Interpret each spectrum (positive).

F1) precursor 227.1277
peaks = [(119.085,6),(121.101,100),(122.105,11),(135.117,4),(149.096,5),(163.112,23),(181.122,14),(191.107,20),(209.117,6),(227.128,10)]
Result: Composition C12H19O4+; not identified further. Estimated probability 1.00. Retention time: 2.2 min.
Peak assignments: 227.128 = precursor | 209.117 = C12H17O3+ (loss of H2O) | 191.107 = C12H15O2+ (loss of 2 H2O) | 181.122 = C11H17O2+ (loss of CH2O2) | 163.112 = C11H15O+ (loss of CH2O2 + H2O) | 149.096 = C10H13O+ (loss of C2H6O3) | 135.117 = C10H15+ (loss of C2H4O4) | 121.101 = C9H13+ (loss of C3H6O4) | 119.085 = C9H11+ (loss of C3H8O4)

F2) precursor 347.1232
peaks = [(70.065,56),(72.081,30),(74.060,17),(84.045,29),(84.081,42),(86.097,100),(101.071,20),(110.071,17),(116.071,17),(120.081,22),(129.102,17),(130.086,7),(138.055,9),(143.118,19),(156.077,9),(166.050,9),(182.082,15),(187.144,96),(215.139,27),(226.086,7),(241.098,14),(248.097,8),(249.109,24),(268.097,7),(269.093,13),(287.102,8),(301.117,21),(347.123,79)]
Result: Tentative composition C17H19N2O6+. Estimated probability 0.78. Retention time: 2.2 min.
Peak assignments: 347.123 = precursor | 301.117 = C16H17N2O4+ (loss of CH2O2) | 287.102 = C15H15N2O4+ (loss of C2H4O2) | 269.093 = C15H13N2O3+ (loss of C2H6O3) | 268.097 = C16H14NO3+ (loss of CH5NO3) | 241.098 = C14H13N2O2+ (loss of C3H6O4) | 226.086 = C14H12NO2+ (loss of C3H7NO4) | 182.082 = C9H12NO3+ (loss of C8H7NO3) | 166.050 = C8H8NO3+ (loss of C9H11NO3) | 138.055 = C7H8NO2+ | 130.086 = C6H12NO2+ | 129.102 = C6H13N2O+ | 120.081 = C8H10N+ | 116.071 = C5H10NO2+ | 101.071 = C4H9N2O+ | 86.097 = C5H12N+ | 84.081 = C5H10N+ | 84.045 = C4H6NO+ | 74.060 = C3H8NO+ | 72.081 = C4H10N+ | 70.065 = C4H8N+

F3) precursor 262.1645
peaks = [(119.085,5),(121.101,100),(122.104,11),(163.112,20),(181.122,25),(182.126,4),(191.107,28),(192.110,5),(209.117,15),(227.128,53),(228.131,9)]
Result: Likely formula C12H20O5 ([M+NH4]+, ion C12H24NO5+). Estimated probability 0.97. Retention time: 2.2 min.
Peak assignments: 227.128 = C12H19O4+ (loss of H2O + NH3) | 209.117 = C12H17O3+ (loss of 2 H2O + NH3) | 191.107 = C12H15O2+ (loss of H9NO3) | 181.122 = C11H17O2+ (loss of CH7NO3) | 163.112 = C11H15O+ (loss of CH9NO4) | 121.101 = C9H13+ (loss of C3H11NO5) | 119.085 = C9H11+ (loss of C3H13NO5)

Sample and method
Organism: Mus musculus
Mass spectrometer: Q Exactive
Preparation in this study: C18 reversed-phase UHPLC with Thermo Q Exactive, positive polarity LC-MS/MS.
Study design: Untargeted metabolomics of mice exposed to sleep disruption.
Treatment: sleep disruption (group not specified)
Method: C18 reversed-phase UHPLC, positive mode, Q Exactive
Strain: C57BL/6N
Study: ONR MouseStudy
Keywords: Sleep disruption
Repository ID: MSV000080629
